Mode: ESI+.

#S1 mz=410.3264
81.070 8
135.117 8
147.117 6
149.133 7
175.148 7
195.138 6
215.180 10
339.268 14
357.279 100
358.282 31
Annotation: Level 2: Deoxycholic acid | C24H40O4 | [M+NH4]+ | CC(CCC(=O)O)C1CCC2C3CCC4CC(O)CCC4(C)C3CC(O)C12C Alternative with the same formula: ChenoDeoxyCholic acid (CC(CCC(=O)O)C1CCC2C3C(O)CC4CC(O)CCC4(C)C3CCC12C). Retention time: 297 s.
Peak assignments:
357.279 = C24H37O2+ (2 H2O + NH3 lost)
339.268 = C24H35O+ (H9NO3 lost)
215.180 = C16H23+
195.138 = C12H19O2+
175.148 = C13H19+
149.133 = C11H17+
147.117 = C11H15+
135.117 = C10H15+
81.070 = C6H9+

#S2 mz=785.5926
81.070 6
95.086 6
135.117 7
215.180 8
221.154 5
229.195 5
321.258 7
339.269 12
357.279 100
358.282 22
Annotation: The ion is C48H81O8+. Retention time: 298 s.
Peak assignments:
357.279 = C24H37O2+
339.269 = C24H35O+
321.258 = C24H33+
229.195 = C17H25+
221.154 = C14H21O2+
215.180 = C16H23+
135.117 = C10H15+
95.086 = C7H11+
81.070 = C6H9+
Chance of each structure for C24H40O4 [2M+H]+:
Deoxycholic acid, CC(CCC(=O)O)C1CCC2C3CCC4CC(O)CCC4(C)C3CC(O)C12C, p=0.30
ChenoDeoxyCholic acid, CC(CCC(=O)O)C1CCC2C3C(O)CC4CC(O)CCC4(C)C3CCC12C, p=0.13
Hyodeoxycholic acid, CC(CCC(=O)O)C1CCC2C3CC(O)C4CC(O)CCC4(C)C3CCC12C, p=0.05
CC(CCC(=O)O)C1CCC2C3CCC4CC(O)CCC4(C)C3C(O)CC12C, p=0.04
1beta,3alpha-Dihydroxy-5beta-cholan-24-oic Acid, CC(CCC(=O)O)C1CCC2C3CCC4CC(O)CC(O)C4(C)C3CCC12C, p=0.03
something else, p=0.45

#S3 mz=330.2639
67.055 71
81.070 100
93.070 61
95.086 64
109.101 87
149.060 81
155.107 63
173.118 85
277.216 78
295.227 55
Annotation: Likely formula C18H32O4 ([M+NH4]+, ion C18H36NO4+). Retention time: 299 s.
Peak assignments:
295.227 = C18H31O3+ (H2O + NH3 lost)
277.216 = C18H29O2+ (2 H2O + NH3 lost)
173.118 = C9H17O3+
155.107 = C9H15O2+
149.060 = C9H9O2+
109.101 = C8H13+
95.086 = C7H11+
93.070 = C7H9+
81.070 = C6H9+
67.055 = C5H7+

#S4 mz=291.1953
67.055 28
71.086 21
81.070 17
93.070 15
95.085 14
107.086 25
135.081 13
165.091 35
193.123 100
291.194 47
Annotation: The ion is C18H27O3+. Retention time: 320 s.
Peak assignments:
291.194 = C18H27O3+ (precursor)
193.123 = C12H17O2+ (C6H10O lost)
165.091 = C10H13O2+
135.081 = C9H11O+
107.086 = C8H11+
95.085 = C7H11+
93.070 = C7H9+
81.070 = C6H9+
71.086 = C5H11+
67.055 = C5H7+

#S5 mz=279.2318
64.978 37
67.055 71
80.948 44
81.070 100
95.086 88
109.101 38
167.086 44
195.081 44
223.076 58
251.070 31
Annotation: The ion is C18H31O2+. Retention time: 324 s.
Peak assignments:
109.101 = C8H13+
95.086 = C7H11+
81.070 = C6H9+
67.055 = C5H7+

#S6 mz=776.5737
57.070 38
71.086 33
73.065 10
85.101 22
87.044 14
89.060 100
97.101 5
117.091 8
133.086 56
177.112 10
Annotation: Likely formula C38H78O14 ([M+NH4]+, ion C38H82NO14+). Class: Organooxygen compounds. Retention time: 336 s.
Peak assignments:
177.112 = C8H17O4+
133.086 = C6H13O3+
117.091 = C6H13O2+
97.101 = C7H13+
89.060 = C4H9O2+
87.044 = C4H7O2+
85.101 = C6H13+
73.065 = C4H9O+
71.086 = C5H11+
57.070 = C4H9+
Chance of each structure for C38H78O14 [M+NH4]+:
CCCCCCCCCCCCOCCOCCOCCOCCOCCOCCOCCOCCOCCOCCOCCOCCOCCO, p=0.47
something else, p=0.53

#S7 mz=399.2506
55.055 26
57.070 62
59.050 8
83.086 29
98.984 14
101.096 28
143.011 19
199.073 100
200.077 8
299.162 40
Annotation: Tri(butoxyethyl)phosphate, CCCCOCCOP(=O)(OCCOCCCC)OCCOCCCC; C18H39O7P, [M+H]+. No standard was run. Class: Organic phosphoric acids and derivatives. Retention time: 337 s.
Peak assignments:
299.162 = C12H28O6P+ (piece *OP(=O)(OCCOCCCC)OCCOCCCC)
199.073 = C6H16O5P+
143.011 = C2H8O5P+
101.096 = C6H13O+ (piece *CCOCCCC)
98.984 = H4O4P+
83.086 = C6H11+
59.050 = C3H7O+
57.070 = C4H9+ (piece *CCCC)
55.055 = C4H7+
Chance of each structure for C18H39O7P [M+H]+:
Tri(butoxyethyl)phosphate, CCCCOCCOP(=O)(OCCOCCCC)OCCOCCCC, p=0.95
something else, p=0.05

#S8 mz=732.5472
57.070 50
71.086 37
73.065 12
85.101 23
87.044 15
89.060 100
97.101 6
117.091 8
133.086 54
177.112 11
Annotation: Likely formula C36H74O13 ([M+NH4]+, ion C36H78NO13+). Retention time: 337 s.
Peak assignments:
177.112 = C8H17O4+
133.086 = C6H13O3+
117.091 = C6H13O2+
97.101 = C7H13+
89.060 = C4H9O2+
87.044 = C4H7O2+
85.101 = C6H13+
73.065 = C4H9O+
71.086 = C5H11+
57.070 = C4H9+
Chance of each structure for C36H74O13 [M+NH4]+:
CCCCCCCCCCCCOCCOCCOCCOCCOCCOCCOCCOCCOCCOCCOCCOCCO, p=0.46
something else, p=0.54

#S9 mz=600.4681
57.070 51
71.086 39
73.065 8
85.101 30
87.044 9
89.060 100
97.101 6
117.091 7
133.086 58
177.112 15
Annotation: [M+NH4]+, C30H62O10, CCCCCCCCCCCCOCCOCCOCCOCCOCCOCCOCCOCCOCCO, Polidocanol [level 2] Chain isomers are possible. Retention time: 341 s.
Peak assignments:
177.112 = C8H17O4+
133.086 = C6H13O3+
117.091 = C6H13O2+
97.101 = C7H13+
89.060 = C4H9O2+
87.044 = C4H7O2+
85.101 = C6H13+
73.065 = C4H9O+
71.086 = C5H11+
57.070 = C4H9+

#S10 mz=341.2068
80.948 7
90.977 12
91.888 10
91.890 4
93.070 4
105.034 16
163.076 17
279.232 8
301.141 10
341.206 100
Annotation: Unknown. Retention time: 353 s.

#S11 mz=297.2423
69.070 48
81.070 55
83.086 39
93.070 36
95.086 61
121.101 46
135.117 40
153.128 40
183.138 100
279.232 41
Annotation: The ion is C18H33O3+. Retention time: 355 s.
Peak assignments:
279.232 = C18H31O2+ (H2O lost)
183.138 = C11H19O2+
153.128 = C10H17O+
135.117 = C10H15+
121.101 = C9H13+
95.086 = C7H11+
93.070 = C7H9+
83.086 = C6H11+
81.070 = C6H9+
69.070 = C5H9+

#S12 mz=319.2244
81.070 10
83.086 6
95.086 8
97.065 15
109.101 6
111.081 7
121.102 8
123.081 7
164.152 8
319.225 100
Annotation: The ion is C18H32NaO3+. Another ion of the same compound would help confirm this. Retention time: 356 s.
Peak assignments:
319.225 = C18H32NaO3+ (precursor)
123.081 = C8H11O+
121.102 = C9H13+
111.081 = C7H11O+
109.101 = C8H13+
97.065 = C6H9O+
95.086 = C7H11+
83.086 = C6H11+
81.070 = C6H9+

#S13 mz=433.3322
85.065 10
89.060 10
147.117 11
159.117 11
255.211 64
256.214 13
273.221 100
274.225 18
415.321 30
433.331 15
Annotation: Likely formula C27H44O4 ([M+H]+, ion C27H45O4+). Retention time: 356 s.
Peak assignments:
433.331 = C27H45O4+ (precursor)
415.321 = C27H43O3+ (H2O lost)
273.221 = C19H29O+
255.211 = C19H27+
159.117 = C12H15+
147.117 = C11H15+
85.065 = C5H9O+

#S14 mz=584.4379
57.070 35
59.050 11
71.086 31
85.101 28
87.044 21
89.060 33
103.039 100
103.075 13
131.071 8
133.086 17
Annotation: Likely formula C29H58O10 ([M+NH4]+, ion C29H62NO10+). Retention time: 360 s.
Peak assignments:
133.086 = C6H13O3+
131.071 = C6H11O3+
103.075 = C5H11O2+
103.039 = C4H7O3+
89.060 = C4H9O2+
87.044 = C4H7O2+
85.101 = C6H13+
71.086 = C5H11+
59.050 = C3H7O+
57.070 = C4H9+
Chance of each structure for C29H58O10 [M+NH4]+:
CCCCCCCCCCCCCOCCOCCOCCOCCOCCOCCOCCOCC(=O)O, p=0.50
something else, p=0.50

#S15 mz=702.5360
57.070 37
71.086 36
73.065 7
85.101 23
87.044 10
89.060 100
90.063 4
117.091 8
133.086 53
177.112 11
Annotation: Likely formula C35H72O12 ([M+NH4]+, ion C35H76NO12+). Retention time: 360 s.
Peak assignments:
177.112 = C8H17O4+
133.086 = C6H13O3+
117.091 = C6H13O2+
89.060 = C4H9O2+
87.044 = C4H7O2+
85.101 = C6H13+
73.065 = C4H9O+
71.086 = C5H11+
57.070 = C4H9+
Chance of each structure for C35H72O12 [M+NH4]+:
CCCCCCCCCCCCCOCCOCCOCCOCCOCCOCCOCCOCCOCCOCCOCCO, p=0.30
CC(C)CCCCCCCCCCOCCOCCOCCOCCOCCOCCOCCOCCOCCOCCOCCO, p=0.08
something else, p=0.62

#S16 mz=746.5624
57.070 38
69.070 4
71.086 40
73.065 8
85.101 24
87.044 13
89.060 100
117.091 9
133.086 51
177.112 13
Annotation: Likely formula C37H76O13 ([M+NH4]+, ion C37H80NO13+). Retention time: 360 s.
Peak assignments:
177.112 = C8H17O4+
133.086 = C6H13O3+
117.091 = C6H13O2+
89.060 = C4H9O2+
87.044 = C4H7O2+
85.101 = C6H13+
73.065 = C4H9O+
71.086 = C5H11+
69.070 = C5H9+
57.070 = C4H9+
Chance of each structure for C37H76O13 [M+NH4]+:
CCCCCCCCCCCCCOCCOCCOCCOCCOCCOCCOCCOCCOCCOCCOCCOCCO, p=0.30
CC(C)CCCCCCCCCCOCCOCCOCCOCCOCCOCCOCCOCCOCCOCCOCCOCCO, p=0.06
something else, p=0.64

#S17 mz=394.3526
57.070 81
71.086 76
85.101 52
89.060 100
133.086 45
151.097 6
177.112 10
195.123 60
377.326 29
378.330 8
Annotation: Likely formula C21H44O5 ([M+NH4]+, ion C21H48NO5+). Retention time: 362 s.
Peak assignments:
377.326 = C21H45O5+ (NH3 lost)
195.123 = C8H19O5+
151.097 = C6H15O4+
85.101 = C6H13+
71.086 = C5H11+
57.070 = C4H9+
Chance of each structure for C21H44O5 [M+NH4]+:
2-[2-[2-(2-tridecoxyethoxy)ethoxy]ethoxy]ethanol, CCCCCCCCCCCCCOCCOCCOCCOCCO, p=0.30
2-[2-[2-[2-(11-methyldodecoxy)ethoxy]ethoxy]ethoxy]ethanol, CC(C)CCCCCCCCCCOCCOCCOCCOCCO, p=0.05
something else, p=0.65

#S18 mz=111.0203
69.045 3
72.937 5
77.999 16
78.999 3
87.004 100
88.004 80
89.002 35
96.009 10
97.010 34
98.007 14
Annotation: Unassigned. Retention time: 363 s.

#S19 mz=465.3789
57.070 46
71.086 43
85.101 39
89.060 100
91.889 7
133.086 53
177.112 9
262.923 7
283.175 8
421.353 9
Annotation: Likely formula C25H52O7 ([M+H]+, ion C25H53O7+). Class: Organooxygen compounds. Retention time: 363 s.
Peak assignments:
421.353 = C23H49O6+ (C2H4O lost)
283.175 = C12H27O7+
85.101 = C6H13+
71.086 = C5H11+
57.070 = C4H9+
Chance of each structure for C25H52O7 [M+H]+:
CCCCCCCCCCCCCOCCOCCOCCOCCOCCOCCO, p=0.30
CC(C)CCCCCCCCCCOCCOCCOCCOCCOCCOCCO, p=0.12
something else, p=0.58

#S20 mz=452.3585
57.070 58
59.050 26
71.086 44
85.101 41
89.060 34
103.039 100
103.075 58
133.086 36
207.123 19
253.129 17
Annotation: Likely formula C23H46O7 ([M+NH4]+, ion C23H50NO7+). Class: Carboxylic acids and derivatives. Retention time: 363 s.
Peak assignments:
253.129 = C10H21O7+
207.123 = C9H19O5+
133.086 = C6H13O3+
103.075 = C5H11O2+
103.039 = C4H7O3+
89.060 = C4H9O2+
85.101 = C6H13+
71.086 = C5H11+
59.050 = C3H7O+
57.070 = C4H9+
Chance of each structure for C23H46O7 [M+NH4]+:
CCCCCCCCCCCCCOCCOCCOCCOCCOCC(=O)O, p=0.30
CCCCCCCCCCCCCOC(=O)COCCOCCOCCOCCO, p=0.18
something else, p=0.52

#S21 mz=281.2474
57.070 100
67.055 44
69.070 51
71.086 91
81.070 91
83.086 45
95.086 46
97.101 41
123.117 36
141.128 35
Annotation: The ion is C18H33O2+. Retention time: 365 s.
Peak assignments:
141.128 = C9H17O+
123.117 = C9H15+
97.101 = C7H13+
95.086 = C7H11+
83.086 = C6H11+
81.070 = C6H9+
71.086 = C5H11+
69.070 = C5H9+
67.055 = C5H7+
57.070 = C4H9+

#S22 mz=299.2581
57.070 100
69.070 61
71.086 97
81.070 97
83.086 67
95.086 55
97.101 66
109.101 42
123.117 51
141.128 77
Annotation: The ion is C18H35O3+. Retention time: 367 s.
Peak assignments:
141.128 = C9H17O+
123.117 = C9H15+
109.101 = C8H13+
97.101 = C7H13+
95.086 = C7H11+
83.086 = C6H11+
81.070 = C6H9+
71.086 = C5H11+
69.070 = C5H9+
57.070 = C4H9+

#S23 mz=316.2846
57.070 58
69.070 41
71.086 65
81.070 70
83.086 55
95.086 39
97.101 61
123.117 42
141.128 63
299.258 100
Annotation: Level 3: related to the [M+NH4]+ ion of Neodihydroprotolichesterinic acid, CC1C(=O)OC(CCCCCCCCCC(C)(C)C)C1C(=O)O, with -CO (-27.9949 Da). So [M+NH4]+ of C18H34O3. The link is tentative. Retention time: 367 s.
Peak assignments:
299.258 = C18H35O3+ (NH3 lost)
123.117 = C9H15+
97.101 = C7H13+
95.086 = C7H11+
83.086 = C6H11+
81.070 = C6H9+
71.086 = C5H11+
69.070 = C5H9+
57.070 = C4H9+

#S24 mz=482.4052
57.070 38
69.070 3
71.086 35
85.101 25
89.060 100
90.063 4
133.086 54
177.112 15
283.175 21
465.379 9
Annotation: Likely formula C25H52O7 ([M+NH4]+, ion C25H56NO7+). Retention time: 367 s.
Peak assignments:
465.379 = C25H53O7+ (NH3 lost)
283.175 = C12H27O7+
85.101 = C6H13+
71.086 = C5H11+
57.070 = C4H9+
Chance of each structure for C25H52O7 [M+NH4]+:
CCCCCCCCCCCCCOCCOCCOCCOCCOCCOCCO, p=0.30
CC(C)CCCCCCCCCCOCCOCCOCCOCCOCCOCCO, p=0.11
something else, p=0.59

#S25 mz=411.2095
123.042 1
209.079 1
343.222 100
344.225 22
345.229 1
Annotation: No confident match or formula. Retention time: 368 s.

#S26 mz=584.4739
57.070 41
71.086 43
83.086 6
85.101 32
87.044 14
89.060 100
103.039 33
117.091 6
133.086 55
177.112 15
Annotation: Likely formula C30H62O9 ([M+NH4]+, ion C30H66NO9+). Retention time: 372 s.
Peak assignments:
177.112 = C8H17O4+
133.086 = C6H13O3+
117.091 = C6H13O2+
103.039 = C4H7O3+
89.060 = C4H9O2+
87.044 = C4H7O2+
85.101 = C6H13+
83.086 = C6H11+
71.086 = C5H11+
57.070 = C4H9+
Chance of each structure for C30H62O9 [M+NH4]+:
CCCCCCCCCCCCCCOCCOCCOCCOCCOCCOCCOCCOCCO, p=0.50
something else, p=0.50

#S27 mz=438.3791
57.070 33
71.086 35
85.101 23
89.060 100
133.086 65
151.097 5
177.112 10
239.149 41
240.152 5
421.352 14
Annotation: Likely formula C23H48O6 ([M+NH4]+, ion C23H52NO6+). Retention time: 372 s.
Peak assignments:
421.352 = C23H49O6+ (NH3 lost)
239.149 = C10H23O6+
151.097 = C6H15O4+
85.101 = C6H13+
71.086 = C5H11+
57.070 = C4H9+
Chance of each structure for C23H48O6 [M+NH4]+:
2-[2-[2-[2-(2-tridecoxyethoxy)ethoxy]ethoxy]ethoxy]ethanol, CCCCCCCCCCCCCOCCOCCOCCOCCOCCO, p=0.30
something else, p=0.70

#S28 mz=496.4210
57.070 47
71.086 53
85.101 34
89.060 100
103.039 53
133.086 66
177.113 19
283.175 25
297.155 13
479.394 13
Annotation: Likely formula C26H54O7 ([M+NH4]+, ion C26H58NO7+). Class: Organooxygen compounds. Retention time: 374 s.
Peak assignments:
479.394 = C26H55O7+ (NH3 lost)
283.175 = C12H27O7+
103.039 = C4H7O3+
85.101 = C6H13+
71.086 = C5H11+
57.070 = C4H9+
Chance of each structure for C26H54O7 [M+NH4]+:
3,6,9,12,15,18-Hexaoxadotriacontan-1-ol, CCCCCCCCCCCCCCOCCOCCOCCOCCOCCOCCO, p=0.48
something else, p=0.52

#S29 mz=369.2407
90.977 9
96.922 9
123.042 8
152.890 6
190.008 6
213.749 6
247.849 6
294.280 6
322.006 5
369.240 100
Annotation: No confident match or formula. Retention time: 374 s.

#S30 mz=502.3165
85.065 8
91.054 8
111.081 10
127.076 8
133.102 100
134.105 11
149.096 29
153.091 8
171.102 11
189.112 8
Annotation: [M+NH4]+ of C29H40O6; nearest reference CCCc1ccc(C2OC(C(O)CO)C3OC(c4ccc(CCC)cc4)OC(CCC)C3O2)cc1, or a close isomer. Retention time: 378 s.
Peak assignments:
189.112 = C9H17O4+
171.102 = C9H15O3+
153.091 = C9H13O2+
149.096 = C10H13O+
133.102 = C10H13+
91.054 = C7H7+
85.065 = C5H9O+

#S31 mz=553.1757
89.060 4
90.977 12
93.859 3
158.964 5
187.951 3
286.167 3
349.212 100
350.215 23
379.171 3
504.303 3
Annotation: No annotation. Retention time: 399 s.

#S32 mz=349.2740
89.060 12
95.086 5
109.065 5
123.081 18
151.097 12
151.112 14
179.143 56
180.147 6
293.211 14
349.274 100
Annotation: The ion is C22H37O3+. Retention time: 403 s.
Peak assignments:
349.274 = C22H37O3+ (precursor)
293.211 = C18H29O3+ (C4H8 lost)
179.143 = C12H19O+
151.112 = C10H15O+
123.081 = C8H11O+
109.065 = C7H9O+
95.086 = C7H11+

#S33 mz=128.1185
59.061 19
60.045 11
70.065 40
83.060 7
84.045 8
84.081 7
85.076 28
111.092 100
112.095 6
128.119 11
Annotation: The ion is C6H14N3+. Retention time: 412 s.
Peak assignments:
128.119 = C6H14N3+ (precursor)
111.092 = C6H11N2+ (NH3 lost)
85.076 = C4H9N2+ (C2H5N lost)
84.081 = C5H10N+ (CH4N2 lost)
83.060 = C4H7N2+ (C2H7N lost)
70.065 = C4H8N+ (C2H6N2 lost)
59.061 = C2H7N2+ (C4H7N lost)
Chance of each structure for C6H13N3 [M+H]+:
2-(2-methyl-4,5-dihydroimidazol-1-yl)ethanamine, CC1=NCCN1CCN, p=0.10
something else, p=0.90

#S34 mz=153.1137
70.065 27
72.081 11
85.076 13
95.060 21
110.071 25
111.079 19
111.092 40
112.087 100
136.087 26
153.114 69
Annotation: The ion is C7H13N4+. Retention time: 423 s.
Peak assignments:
153.114 = C7H13N4+ (precursor)
136.087 = C7H10N3+ (NH3 lost)
112.087 = C5H10N3+ (C2H3N lost)
111.092 = C6H11N2+ (CH2N2 lost)
110.071 = C5H8N3+ (C2H5N lost)
95.060 = C5H7N2+ (C2H6N2 lost)
85.076 = C4H9N2+ (C3H4N2 lost)
72.081 = C4H10N+ (C3H3N3 lost)
70.065 = C4H8N+ (C3H5N3 lost)

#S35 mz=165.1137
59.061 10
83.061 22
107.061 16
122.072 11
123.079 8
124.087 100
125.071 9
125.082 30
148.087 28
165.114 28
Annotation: The ion is C8H13N4+. Retention time: 424 s.
Peak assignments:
165.114 = C8H13N4+ (precursor)
148.087 = C8H10N3+ (NH3 lost)
125.082 = C5H9N4+ (C3H4 lost)
124.087 = C6H10N3+ (C2H3N lost)
122.072 = C6H8N3+ (C2H5N lost)
107.061 = C6H7N2+ (C2H6N2 lost)
83.061 = C4H7N2+ (C4H6N2 lost)
59.061 = C2H7N2+

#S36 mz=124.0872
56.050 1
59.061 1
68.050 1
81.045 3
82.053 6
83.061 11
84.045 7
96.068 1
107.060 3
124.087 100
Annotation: The ion is C6H10N3+. Retention time: 428 s.
Peak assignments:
124.087 = C6H10N3+ (precursor)
107.060 = C6H7N2+ (NH3 lost)
83.061 = C4H7N2+ (C2H3N lost)
81.045 = C4H5N2+ (C2H5N lost)
68.050 = C4H6N+ (C2H4N2 lost)
59.061 = C2H7N2+ (C4H3N lost)
56.050 = C3H6N+ (C3H4N2 lost)

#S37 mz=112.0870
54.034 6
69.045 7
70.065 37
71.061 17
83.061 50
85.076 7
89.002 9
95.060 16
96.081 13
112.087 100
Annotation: The ion is C5H10N3+. Retention time: 429 s.
Peak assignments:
112.087 = C5H10N3+ (precursor)
95.060 = C5H7N2+ (NH3 lost)
85.076 = C4H9N2+ (HCN lost)
83.061 = C4H7N2+ (CH3N lost)
71.061 = C3H7N2+ (C2H3N lost)
70.065 = C4H8N+ (CH2N2 lost)
69.045 = C3H5N2+ (C2H5N lost)
54.034 = C3H4N+ (C2H6N2 lost)

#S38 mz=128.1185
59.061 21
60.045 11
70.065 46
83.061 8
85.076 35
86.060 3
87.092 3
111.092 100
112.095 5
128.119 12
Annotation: The ion is C6H14N3+. Retention time: 433 s.
Peak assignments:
128.119 = C6H14N3+ (precursor)
111.092 = C6H11N2+ (NH3 lost)
85.076 = C4H9N2+ (C2H5N lost)
83.061 = C4H7N2+ (C2H7N lost)
70.065 = C4H8N+ (C2H6N2 lost)
59.061 = C2H7N2+ (C4H7N lost)
Chance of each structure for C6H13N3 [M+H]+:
2-(2-methyl-4,5-dihydroimidazol-1-yl)ethanamine, CC1=NCCN1CCN, p=0.10
something else, p=0.90

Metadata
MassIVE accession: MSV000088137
